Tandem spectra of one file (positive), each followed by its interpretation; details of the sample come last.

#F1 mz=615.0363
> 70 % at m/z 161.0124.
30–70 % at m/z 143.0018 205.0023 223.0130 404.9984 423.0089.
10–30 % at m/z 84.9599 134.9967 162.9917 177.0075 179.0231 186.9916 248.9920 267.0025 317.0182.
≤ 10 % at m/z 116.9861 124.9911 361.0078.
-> No confident match or formula. It comes off at 245 s.

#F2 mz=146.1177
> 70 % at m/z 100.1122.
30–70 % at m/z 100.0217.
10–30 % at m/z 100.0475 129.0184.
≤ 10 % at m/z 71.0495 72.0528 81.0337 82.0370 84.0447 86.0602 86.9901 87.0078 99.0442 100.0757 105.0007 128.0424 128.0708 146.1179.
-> Composition C7H16NO2+; not identified further. Class: Carboxylic acids and derivatives. It comes off at 244 s.
Annotated peaks: m/z 146.1179 precursor; m/z 100.1122 C6H14N+ (CH2O2 lost)

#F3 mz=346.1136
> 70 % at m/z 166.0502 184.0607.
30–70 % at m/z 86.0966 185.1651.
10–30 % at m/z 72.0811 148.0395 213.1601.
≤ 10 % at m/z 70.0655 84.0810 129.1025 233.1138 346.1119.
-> Composition C14H20NO9+; not identified further. It comes off at 248 s.
Annotated peaks: m/z 346.1119 precursor; m/z 184.0607 C8H10NO4+; m/z 166.0502 C8H8NO3+; m/z 148.0395 C8H6NO2+; m/z 86.0966 C5H12N+; m/z 72.0811 C4H10N+; m/z 70.0655 C4H8N+

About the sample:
Sample origin: Solanum lycopersicum
MS platform: Q Exactive
Preparation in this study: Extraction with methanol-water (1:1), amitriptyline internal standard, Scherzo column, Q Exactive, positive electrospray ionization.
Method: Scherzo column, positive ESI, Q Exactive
Material: Mesocarp
Extract: methanol-water (1:1)
Data set: Tomato Endophyte Positive Mode
